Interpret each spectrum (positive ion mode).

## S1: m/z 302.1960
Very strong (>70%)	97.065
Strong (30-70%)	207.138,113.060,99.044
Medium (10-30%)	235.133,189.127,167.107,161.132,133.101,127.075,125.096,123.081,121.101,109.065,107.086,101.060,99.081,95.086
Ion formula C15H28NO5+; adduct and structure open. Confidence 1.00. Observed at 7.7 min.
Peak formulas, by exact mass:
  95.086 C7H11+
  97.065 C6H9O+
  99.044 C5H7O2+
  99.081 C6H11O+
  101.060 C5H9O2+
  107.086 C8H11+
  109.065 C7H9O+
  113.060 C6H9O2+
  125.096 C8H13O+
  127.075 C7H11O2+
  161.132 C12H17+
  167.107 C10H15O2+
  189.127 C13H17O+
  207.138 C13H19O2+ (C2H9NO3 lost)
  235.133 C14H19O3+ (CH9NO2 lost)

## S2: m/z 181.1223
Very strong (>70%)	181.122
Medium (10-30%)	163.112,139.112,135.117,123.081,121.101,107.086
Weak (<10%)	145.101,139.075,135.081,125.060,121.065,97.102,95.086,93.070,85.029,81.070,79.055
Formula C11H16O2, ion [M+H]+. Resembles Dihydroactinidiolide (CC1(C)CCCC2(C)OC(=O)C=C12) but not peak for peak; possibly an isomer. Observed at 7.7 min.
Peak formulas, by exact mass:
  79.055 C6H7+
  81.070 C6H9+
  93.070 C7H9+ (C4H8O2 lost)
  95.086 C7H11+ (C4H6O2 lost)
  107.086 C8H11+ (C3H6O2 lost)
  121.065 C8H9O+ (C3H8O lost)
  125.060 C7H9O2+ (C4H8 lost)
  135.117 C10H15+ (CH2O2 lost)
  139.075 C8H11O2+ (C3H6 lost)
  145.101 C11H13+ (2 H2O lost)
  163.112 C11H15O+ (H2O lost)
  181.122 C11H17O2+ precursor

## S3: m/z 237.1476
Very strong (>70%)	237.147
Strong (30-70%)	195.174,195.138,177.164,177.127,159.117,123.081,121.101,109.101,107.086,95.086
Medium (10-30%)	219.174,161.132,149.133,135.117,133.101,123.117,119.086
No confident match or formula. Observed at 7.7 min.

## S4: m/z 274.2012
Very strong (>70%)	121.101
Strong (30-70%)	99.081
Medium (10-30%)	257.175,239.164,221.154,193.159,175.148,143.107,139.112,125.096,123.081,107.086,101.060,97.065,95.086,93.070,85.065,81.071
Ion formula C14H28NO4+; adduct and structure open. Confidence 0.98. Observed at 7.8 min.
Peak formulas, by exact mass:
  81.071 C6H9+
  85.065 C5H9O+
  93.070 C7H9+
  95.086 C7H11+
  97.065 C6H9O+
  99.081 C6H11O+
  101.060 C5H9O2+
  107.086 C8H11+
  125.096 C8H13O+
  139.112 C9H15O+
  143.107 C8H15O2+
  175.148 C13H19+ (CH9NO4 lost)
  193.159 C13H21O+ (CH7NO3 lost)
  221.154 C14H21O2+ (2 H2O + NH3 lost)
  239.164 C14H23O3+ (H2O + NH3 lost)
  257.175 C14H25O4+ (NH3 lost)

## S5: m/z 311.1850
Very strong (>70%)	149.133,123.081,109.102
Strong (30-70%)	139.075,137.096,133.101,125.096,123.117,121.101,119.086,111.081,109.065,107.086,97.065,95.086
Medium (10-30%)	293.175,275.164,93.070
Ion formula C17H27O5+; adduct and structure open. Confidence 0.99. Observed at 7.6 min.
Peak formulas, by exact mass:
  93.070 C7H9+
  95.086 C7H11+
  97.065 C6H9O+
  107.086 C8H11+
  109.065 C7H9O+
  109.102 C8H13+
  111.081 C7H11O+
  119.086 C9H11+
  123.117 C9H15+
  125.096 C8H13O+
  139.075 C8H11O2+
  149.133 C11H17+
  275.164 C17H23O3+ (2 H2O lost)
  293.175 C17H25O4+ (H2O lost)

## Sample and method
Source given for the study: environmental samples
Acquired on: Q Exactive
Sample metadata: extract: PPL solid-phase extraction; material: seawater dissolved organic matter
Project: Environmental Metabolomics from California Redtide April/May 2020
